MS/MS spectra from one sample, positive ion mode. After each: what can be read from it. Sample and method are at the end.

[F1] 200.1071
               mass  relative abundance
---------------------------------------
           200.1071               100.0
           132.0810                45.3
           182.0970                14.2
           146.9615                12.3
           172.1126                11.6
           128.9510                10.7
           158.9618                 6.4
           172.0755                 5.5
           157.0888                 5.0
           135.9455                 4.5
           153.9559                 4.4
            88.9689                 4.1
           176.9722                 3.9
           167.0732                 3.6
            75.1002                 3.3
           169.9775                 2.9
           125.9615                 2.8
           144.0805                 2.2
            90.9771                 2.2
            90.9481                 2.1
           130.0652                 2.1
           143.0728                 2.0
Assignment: Composition C13H14NO+; not identified further. Possibly formed in the source. (p = 0.98). RT 504 s.
Annotated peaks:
130.0652 C9H8N+ loss of C4H6O
132.0810 C9H10N+ loss of C4H4O
144.0805 C10H10N+ loss of C3H4O
157.0888 C11H11N+•
172.0755 C11H10NO+ loss of C2H4
172.1126 C12H14N+ loss of CO
182.0970 C13H12N+ loss of H2O
200.1071 C13H14NO+ (precursor)

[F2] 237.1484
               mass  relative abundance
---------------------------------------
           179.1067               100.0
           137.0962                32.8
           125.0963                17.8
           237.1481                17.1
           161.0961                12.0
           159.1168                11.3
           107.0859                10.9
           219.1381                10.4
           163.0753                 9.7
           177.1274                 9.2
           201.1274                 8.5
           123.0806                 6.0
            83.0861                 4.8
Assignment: Composition C14H21O3+; not identified further. (p = 1.00). RT 513 s.
Annotated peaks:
83.0861 C6H11+ loss of C8H10O3
107.0859 C8H11+ loss of C6H10O3
123.0806 C8H11O+ loss of C6H10O2
125.0963 C8H13O+ loss of C6H8O2
137.0962 C9H13O+ loss of C5H8O2
159.1168 C12H15+ loss of C2H6O3
161.0961 C11H13O+ loss of C3H8O2
163.0753 C10H11O2+ loss of C4H10O
177.1274 C12H17O+ loss of C2H4O2
179.1067 C11H15O2+ loss of C3H6O
201.1274 C14H17O+ loss of 2 H2O
219.1381 C14H19O2+ loss of H2O
237.1481 C14H21O3+ (precursor)

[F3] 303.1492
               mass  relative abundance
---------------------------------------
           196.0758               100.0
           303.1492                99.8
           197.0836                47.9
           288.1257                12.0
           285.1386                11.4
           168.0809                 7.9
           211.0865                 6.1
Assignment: Ion C20H19N2O+, likely [M+H]+ of C20H18N2O; structure open. (p = 0.71). RT 497 s.
Annotated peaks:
168.0809 C12H10N+ loss of C8H9NO
196.0758 C13H10NO+ loss of C7H9N
197.0836 C13H11NO+•
211.0865 C13H11N2O+ loss of C7H8
285.1386 C20H17N2+ loss of H2O
288.1257 C19H16N2O+•
303.1492 C20H19N2O+ (precursor)

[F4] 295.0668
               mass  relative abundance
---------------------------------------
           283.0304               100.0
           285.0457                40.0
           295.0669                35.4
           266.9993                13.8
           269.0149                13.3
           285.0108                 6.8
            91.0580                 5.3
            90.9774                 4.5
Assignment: Unknown. RT 495 s.

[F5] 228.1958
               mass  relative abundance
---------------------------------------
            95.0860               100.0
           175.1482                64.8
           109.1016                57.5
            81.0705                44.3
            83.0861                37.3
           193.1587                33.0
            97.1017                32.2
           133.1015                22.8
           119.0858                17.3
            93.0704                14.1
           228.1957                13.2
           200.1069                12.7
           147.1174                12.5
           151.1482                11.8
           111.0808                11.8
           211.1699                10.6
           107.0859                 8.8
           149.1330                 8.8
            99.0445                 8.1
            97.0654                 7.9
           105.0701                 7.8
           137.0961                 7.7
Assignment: Composition C13H26NO2+; not identified further. Likely class: Fatty Acyls. (p = 1.00). RT 491 s.
Annotated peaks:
81.0705 C6H9+ loss of C7H17NO2
83.0861 C6H11+ loss of C7H15NO2
93.0704 C7H9+ loss of C6H17NO2
95.0860 C7H11+ loss of C6H15NO2
97.0654 C6H9O+ loss of C7H17NO
97.1017 C7H13+ loss of C6H13NO2
99.0445 C5H7O2+ loss of C8H19N
105.0701 C8H9+ loss of C5H17NO2
107.0859 C8H11+ loss of C5H15NO2
109.1016 C8H13+ loss of C5H13NO2
111.0808 C7H11O+ loss of C6H15NO
119.0858 C9H11+ loss of C4H15NO2
133.1015 C10H13+ loss of C3H13NO2
147.1174 C11H15+ loss of C2H11NO2
149.1330 C11H17+ loss of C2H9NO2
151.1482 C11H19+ loss of C2H7NO2
175.1482 C13H19+ loss of 2 H2O + NH3
193.1587 C13H21O+ loss of H2O + NH3
211.1699 C13H23O2+ loss of NH3
228.1957 C13H26NO2+ (precursor)

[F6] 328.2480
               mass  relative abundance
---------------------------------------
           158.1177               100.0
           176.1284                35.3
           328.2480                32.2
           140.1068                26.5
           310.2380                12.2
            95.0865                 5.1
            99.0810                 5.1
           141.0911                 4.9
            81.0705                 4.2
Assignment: Level 3: C18H33NO4 | [M+H]+ | C1C(=O)OC(C)CCCCCCCC(=O)NC(CC(C)C)C1O or isomer. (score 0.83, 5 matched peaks). RT 533 s.
Annotated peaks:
140.1068 C8H14NO+ loss of C10H20O3
158.1177 C8H16NO2+ loss of C10H18O2
176.1284 C8H18NO3+ loss of C10H16O
310.2380 C18H32NO3+ loss of H2O
328.2480 C18H34NO4+ (precursor)

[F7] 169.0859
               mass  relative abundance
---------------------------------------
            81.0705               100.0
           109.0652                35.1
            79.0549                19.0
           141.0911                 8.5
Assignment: Composition C9H13O3+; not identified further. (p = 1.00). RT 486 s.
Annotated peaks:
79.0549 C6H7+ loss of C3H6O3
81.0705 C6H9+ loss of C3H4O3
109.0652 C7H9O+ loss of C2H4O2
141.0911 C8H13O2+ loss of CO

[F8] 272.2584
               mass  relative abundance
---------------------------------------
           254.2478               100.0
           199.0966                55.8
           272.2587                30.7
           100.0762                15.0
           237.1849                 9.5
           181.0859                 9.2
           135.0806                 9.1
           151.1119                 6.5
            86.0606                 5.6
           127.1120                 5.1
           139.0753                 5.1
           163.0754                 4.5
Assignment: Ion C16H34NO2+, likely [M+H]+ of C16H33NO2; structure open. (p = 0.94). RT 545 s.
Annotated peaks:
86.0606 C4H8NO+ loss of C12H26O
100.0762 C5H10NO+ loss of C11H24O
127.1120 C8H15O+ loss of C8H19NO
254.2478 C16H32NO+ loss of H2O
272.2587 C16H34NO2+ (precursor)

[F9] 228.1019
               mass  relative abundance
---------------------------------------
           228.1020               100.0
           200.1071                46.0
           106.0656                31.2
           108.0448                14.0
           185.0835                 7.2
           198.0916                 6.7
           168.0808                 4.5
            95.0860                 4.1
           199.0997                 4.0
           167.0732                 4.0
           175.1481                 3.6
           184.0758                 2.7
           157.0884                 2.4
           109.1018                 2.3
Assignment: Composition C14H14NO2+; not identified further. (p = 1.00). RT 497 s.
Annotated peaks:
106.0656 C7H8N+ loss of C7H6O2
108.0448 C6H6NO+ loss of C8H8O
168.0808 C12H10N+ loss of C2H4O2
184.0758 C12H10NO+ loss of C2H4O
185.0835 C12H11NO+•
198.0916 C13H12NO+ loss of CH2O
200.1071 C13H14NO+ loss of CO
228.1020 C14H14NO2+ (precursor)

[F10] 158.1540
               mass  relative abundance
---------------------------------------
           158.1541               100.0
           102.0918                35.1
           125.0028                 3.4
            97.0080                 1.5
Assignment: Ion C9H20NO+, likely [M+H]+ of C9H19NO; structure open. (p = 0.91). RT 489 s.
Annotated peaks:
102.0918 C5H12NO+ loss of C4H8
158.1541 C9H20NO+ (precursor)

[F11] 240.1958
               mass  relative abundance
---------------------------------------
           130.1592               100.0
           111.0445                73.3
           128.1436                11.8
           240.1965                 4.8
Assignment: Ion C14H26NO2+, likely [M+H]+ of C14H25NO2; structure open. (p = 0.92). RT 521 s.
Structure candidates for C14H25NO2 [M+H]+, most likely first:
0.45 [5-[(octylamino)methyl]furan-2-yl]methanol, CCCCCCCCNCc1ccc(CO)o1
0.24 [5-[(dibutylamino)methyl]furan-2-yl]methanol, CCCCN(CCCC)Cc1ccc(CO)o1
0.04 [5-[[bis(2-methylpropyl)amino]methyl]furan-2-yl]methanol, CC(C)CN(Cc1ccc(CO)o1)CC(C)C
0.27 other
Annotated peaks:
111.0445 C6H7O2+ loss of C8H19N
128.1436 C8H18N+ loss of C6H8O2
130.1592 C8H20N+ loss of C6H6O2
240.1965 C14H26NO2+ (precursor)

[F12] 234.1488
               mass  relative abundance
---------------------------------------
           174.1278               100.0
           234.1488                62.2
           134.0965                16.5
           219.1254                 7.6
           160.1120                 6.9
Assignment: Composition C14H20NO2+; not identified further. (p = 1.00). RT 536 s.
Annotated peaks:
134.0965 C9H12N+ loss of C5H8O2
160.1120 C11H14N+ loss of C3H6O2
174.1278 C12H16N+ loss of C2H4O2
234.1488 C14H20NO2+ (precursor)

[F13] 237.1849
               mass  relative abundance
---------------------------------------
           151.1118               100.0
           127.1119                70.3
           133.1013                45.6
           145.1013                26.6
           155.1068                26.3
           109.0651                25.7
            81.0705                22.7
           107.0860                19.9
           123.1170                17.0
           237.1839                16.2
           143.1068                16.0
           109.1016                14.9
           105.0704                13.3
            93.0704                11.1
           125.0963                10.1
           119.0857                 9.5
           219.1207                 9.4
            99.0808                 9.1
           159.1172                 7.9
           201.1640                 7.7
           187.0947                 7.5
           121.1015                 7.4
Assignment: Composition C15H25O2+; not identified further. (p = 1.00). RT 545 s.
Annotated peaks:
81.0705 C6H9+ loss of C9H16O2
93.0704 C7H9+ loss of C8H16O2
99.0808 C6H11O+ loss of C9H14O
105.0704 C8H9+ loss of C7H16O2
107.0860 C8H11+ loss of C7H14O2
109.0651 C7H9O+ loss of C8H16O
109.1016 C8H13+ loss of C7H12O2
119.0857 C9H11+ loss of C6H14O2
121.1015 C9H13+ loss of C6H12O2
123.1170 C9H15+ loss of C6H10O2
125.0963 C8H13O+ loss of C7H12O
127.1119 C8H15O+ loss of C7H10O
133.1013 C10H13+ loss of C5H12O2
143.1068 C8H15O2+ loss of C7H10
151.1118 C10H15O+ loss of C5H10O
155.1068 C9H15O2+ loss of C6H10
159.1172 C12H15+ loss of C3H10O2
201.1640 C15H21+ loss of 2 H2O
237.1839 C15H25O2+ (precursor)

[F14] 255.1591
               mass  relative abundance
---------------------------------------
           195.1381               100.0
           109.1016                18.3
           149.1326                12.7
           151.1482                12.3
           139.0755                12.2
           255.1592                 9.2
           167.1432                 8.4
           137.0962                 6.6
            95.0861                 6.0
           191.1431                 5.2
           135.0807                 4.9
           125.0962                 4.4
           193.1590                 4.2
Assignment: Composition C14H23O4+; not identified further. (p = 0.99). RT 503 s.
Annotated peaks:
95.0861 C7H11+ loss of C7H12O4
109.1016 C8H13+ loss of C6H10O4
125.0962 C8H13O+ loss of C6H10O3
135.0807 C9H11O+ loss of C5H12O3
137.0962 C9H13O+ loss of C5H10O3
139.0755 C8H11O2+ loss of C6H12O2
149.1326 C11H17+ loss of C3H6O4
151.1482 C11H19+ loss of C3H4O4
167.1432 C11H19O+ loss of C3H4O3
191.1431 C13H19O+ loss of CH2O2 + H2O
193.1590 C13H21O+ loss of CH2O3
195.1381 C12H19O2+ loss of C2H4O2
255.1592 C14H23O4+ (precursor)

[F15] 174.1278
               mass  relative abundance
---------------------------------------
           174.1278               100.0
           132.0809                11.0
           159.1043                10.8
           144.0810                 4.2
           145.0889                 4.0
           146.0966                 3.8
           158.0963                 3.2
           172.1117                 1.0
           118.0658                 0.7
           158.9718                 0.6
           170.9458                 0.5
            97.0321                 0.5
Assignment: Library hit: 2,2,4-Trimethyl-1,2-dihydroquinoline; C12H15N; [M+H]+; CC1=CC(C)(C)Nc2ccccc21. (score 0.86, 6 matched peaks) May be an in-source fragment of F12. RT 535 s.
Annotated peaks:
118.0658 C8H8N+ loss of C4H8
132.0809 C9H10N+ loss of C3H6
144.0810 C10H10N+ loss of C2H6
145.0889 C10H11N+•
158.0963 C11H12N+ loss of CH4
159.1043 C11H13N+•
174.1278 C12H16N+ (precursor)

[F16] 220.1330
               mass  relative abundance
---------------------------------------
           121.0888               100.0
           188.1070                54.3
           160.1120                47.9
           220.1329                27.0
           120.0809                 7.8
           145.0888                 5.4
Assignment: Ion C13H18NO2+, likely [M+H]+ of C13H17NO2; structure open. (p = 0.97). RT 514 s.
Annotated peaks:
120.0809 C8H10N+ loss of C5H8O2
121.0888 C8H11N+•
160.1120 C11H14N+ loss of C2H4O2
188.1070 C12H14NO+ loss of CH4O
220.1329 C13H18NO2+ (precursor)

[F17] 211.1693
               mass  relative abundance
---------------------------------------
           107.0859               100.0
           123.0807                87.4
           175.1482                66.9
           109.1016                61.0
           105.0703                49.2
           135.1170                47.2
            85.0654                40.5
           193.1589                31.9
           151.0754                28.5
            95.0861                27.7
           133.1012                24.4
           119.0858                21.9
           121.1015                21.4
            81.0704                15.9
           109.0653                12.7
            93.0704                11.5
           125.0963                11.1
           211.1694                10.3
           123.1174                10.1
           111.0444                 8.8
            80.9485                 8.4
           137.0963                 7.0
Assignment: Ion C13H23O2+, likely [M+H]+ of C13H22O2; structure open. (p = 0.79). RT 539 s.
Annotated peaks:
81.0704 C6H9+ loss of C7H14O2
85.0654 C5H9O+ loss of C8H14O
93.0704 C7H9+ loss of C6H14O2
95.0861 C7H11+ loss of C6H12O2
105.0703 C8H9+ loss of C5H14O2
107.0859 C8H11+ loss of C5H12O2
109.0653 C7H9O+ loss of C6H14O
109.1016 C8H13+ loss of C5H10O2
111.0444 C6H7O2+ loss of C7H16
121.1015 C9H13+ loss of C4H10O2
123.0807 C8H11O+ loss of C5H12O
123.1174 C9H15+ loss of C4H8O2
125.0963 C8H13O+ loss of C5H10O
133.1012 C10H13+ loss of C3H10O2
135.1170 C10H15+ loss of C3H8O2
137.0963 C9H13O+ loss of C4H10O
175.1482 C13H19+ loss of 2 H2O
193.1589 C13H21O+ loss of H2O
211.1694 C13H23O2+ (precursor)

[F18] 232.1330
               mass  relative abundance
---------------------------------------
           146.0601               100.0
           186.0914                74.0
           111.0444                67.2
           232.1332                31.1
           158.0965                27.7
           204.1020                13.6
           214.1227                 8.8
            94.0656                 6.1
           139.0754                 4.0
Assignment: Ion C14H18NO2+, likely [M+H]+ of C14H17NO2; structure open. (p = 0.72). RT 515 s.
Annotated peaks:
94.0656 C6H8N+ loss of C8H10O2
111.0444 C6H7O2+ loss of C8H11N
139.0754 C8H11O2+ loss of C6H7N
146.0601 C9H8NO+ loss of C5H10O
158.0965 C11H12N+ loss of C3H6O2
186.0914 C12H12NO+ loss of C2H6O
204.1020 C12H14NO2+ loss of C2H4
214.1227 C14H16NO+ loss of H2O
232.1332 C14H18NO2+ (precursor)

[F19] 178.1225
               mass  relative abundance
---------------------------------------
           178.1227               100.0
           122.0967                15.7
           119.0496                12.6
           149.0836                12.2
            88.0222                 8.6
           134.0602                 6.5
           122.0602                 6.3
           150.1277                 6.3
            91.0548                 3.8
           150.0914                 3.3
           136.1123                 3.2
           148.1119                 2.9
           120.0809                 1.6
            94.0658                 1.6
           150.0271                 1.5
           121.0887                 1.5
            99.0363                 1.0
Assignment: Tentative: 4-(Diethylamino)benzaldehyde (C11H15NO, [M+H]+), CCN(CC)c1ccc(C=O)cc1, or a close isomer. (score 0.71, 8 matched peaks). RT 511 s.
Annotated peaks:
94.0658 C6H8N+ loss of C5H8O
122.0967 C8H12N+ loss of C3H4O
134.0602 C8H8NO+ loss of C3H8
148.1119 C10H14N+ loss of CH2O
149.0836 C9H11NO+•
150.0914 C9H12NO+ loss of C2H4
150.1277 C10H16N+ loss of CO
178.1227 C11H16NO+ (precursor)

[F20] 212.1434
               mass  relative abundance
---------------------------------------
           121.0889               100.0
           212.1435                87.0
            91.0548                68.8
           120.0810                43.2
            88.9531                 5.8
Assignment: Ion C15H18N+, likely [M+H]+ of C15H17N; structure open. (p = 0.99). RT 519 s.
Structure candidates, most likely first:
0.08 N-benzyl-N-ethylaniline, CCN(Cc1ccccc1)c1ccccc1 as [M+H]+
0.04 benzyl-dimethyl-phenylazanium, C[N+](C)(Cc1ccccc1)c1ccccc1 as [M]+
0.88 other
Annotated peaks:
91.0548 C7H7+ loss of C8H11N
120.0810 C8H10N+ loss of C7H8
121.0889 C8H11N+•
212.1435 C15H18N+ (precursor)

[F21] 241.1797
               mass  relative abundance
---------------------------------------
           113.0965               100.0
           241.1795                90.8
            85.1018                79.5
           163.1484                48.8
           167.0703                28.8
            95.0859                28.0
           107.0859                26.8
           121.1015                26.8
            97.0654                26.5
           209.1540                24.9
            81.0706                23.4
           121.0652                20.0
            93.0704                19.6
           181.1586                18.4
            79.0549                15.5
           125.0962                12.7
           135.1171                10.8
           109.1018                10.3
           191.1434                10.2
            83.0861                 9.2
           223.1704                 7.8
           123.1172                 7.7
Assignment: Composition C14H25O3+; not identified further. (p = 0.98). RT 542 s.
Annotated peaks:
79.0549 C6H7+ loss of C8H18O3
81.0706 C6H9+ loss of C8H16O3
83.0861 C6H11+ loss of C8H14O3
85.1018 C6H13+ loss of C8H12O3
93.0704 C7H9+ loss of C7H16O3
95.0859 C7H11+ loss of C7H14O3
97.0654 C6H9O+ loss of C8H16O2
107.0859 C8H11+ loss of C6H14O3
109.1018 C8H13+ loss of C6H12O3
113.0965 C7H13O+ loss of C7H12O2
121.0652 C8H9O+ loss of C6H16O2
121.1015 C9H13+ loss of C5H12O3
123.1172 C9H15+ loss of C5H10O3
125.0962 C8H13O+ loss of C6H12O2
135.1171 C10H15+ loss of C4H10O3
163.1484 C12H19+ loss of C2H6O3
181.1586 C12H21O+ loss of C2H4O2
191.1434 C13H19O+ loss of CH6O2
209.1540 C13H21O2+ loss of CH4O
223.1704 C14H23O2+ loss of H2O
241.1795 C14H25O3+ (precursor)

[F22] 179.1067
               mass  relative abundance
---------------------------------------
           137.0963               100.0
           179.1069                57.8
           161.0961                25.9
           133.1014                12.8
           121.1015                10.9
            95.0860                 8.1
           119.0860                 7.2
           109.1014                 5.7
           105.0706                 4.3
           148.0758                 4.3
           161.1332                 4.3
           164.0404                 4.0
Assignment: Composition C11H15O2+; not identified further. Possibly formed in the source. (p = 1.00). RT 507 s.
Annotated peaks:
95.0860 C7H11+ loss of C4H4O2
105.0706 C8H9+ loss of C3H6O2
109.1014 C8H13+ loss of C3H2O2
119.0860 C9H11+ loss of C2H4O2
121.1015 C9H13+ loss of C2H2O2
133.1014 C10H13+ loss of CH2O2
137.0963 C9H13O+ loss of C2H2O
161.0961 C11H13O+ loss of H2O
179.1069 C11H15O2+ (precursor)

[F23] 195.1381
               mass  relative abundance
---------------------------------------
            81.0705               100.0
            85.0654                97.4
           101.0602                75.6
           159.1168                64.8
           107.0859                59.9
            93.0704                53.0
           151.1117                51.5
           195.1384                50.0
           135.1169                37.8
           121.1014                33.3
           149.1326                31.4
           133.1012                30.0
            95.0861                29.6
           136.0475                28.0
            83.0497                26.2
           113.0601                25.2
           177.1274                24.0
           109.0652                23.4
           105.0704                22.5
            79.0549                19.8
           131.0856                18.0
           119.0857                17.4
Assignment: Composition C12H19O2+; not identified further. (p = 1.00). RT 525 s.
Annotated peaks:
79.0549 C6H7+ loss of C6H12O2
81.0705 C6H9+ loss of C6H10O2
83.0497 C5H7O+ loss of C7H12O
85.0654 C5H9O+ loss of C7H10O
93.0704 C7H9+ loss of C5H10O2
95.0861 C7H11+ loss of C5H8O2
101.0602 C5H9O2+ loss of C7H10
105.0704 C8H9+ loss of C4H10O2
107.0859 C8H11+ loss of C4H8O2
109.0652 C7H9O+ loss of C5H10O
113.0601 C6H9O2+ loss of C6H10
119.0857 C9H11+ loss of C3H8O2
121.1014 C9H13+ loss of C3H6O2
131.0856 C10H11+ loss of C2H8O2
133.1012 C10H13+ loss of C2H6O2
135.1169 C10H15+ loss of C2H4O2
149.1326 C11H17+ loss of CH2O2
151.1117 C10H15O+ loss of C2H4O
159.1168 C12H15+ loss of 2 H2O
177.1274 C12H17O+ loss of H2O
195.1384 C12H19O2+ (precursor)

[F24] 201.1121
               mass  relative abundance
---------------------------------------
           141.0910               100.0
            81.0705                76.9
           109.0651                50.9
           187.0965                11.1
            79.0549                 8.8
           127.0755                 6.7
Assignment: Composition C10H17O4+; not identified further. (p = 1.00). RT 485 s.
Annotated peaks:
79.0549 C6H7+ loss of C4H10O4
81.0705 C6H9+ loss of C4H8O4
109.0651 C7H9O+ loss of C3H8O3
127.0755 C7H11O2+ loss of C3H6O2
141.0910 C8H13O2+ loss of C2H4O2
187.0965 C9H15O4+ loss of CH2

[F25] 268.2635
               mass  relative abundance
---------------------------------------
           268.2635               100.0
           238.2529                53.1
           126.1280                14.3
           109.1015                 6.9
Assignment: Composition C17H34NO+; not identified further. (p = 1.00). RT 506 s.
Annotated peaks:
109.1015 C8H13+ loss of C9H21NO
126.1280 C8H16N+ loss of C9H18O
238.2529 C16H32N+ loss of CH2O
268.2635 C17H34NO+ (precursor)

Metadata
Source given for the study: environmental samples
Mass spectrometer: Q Exactive
Setting: surface seawater, pier
Material: seawater dissolved organic matter
Method: acidic mobile phase
Study: 2D-DOM I
Accession: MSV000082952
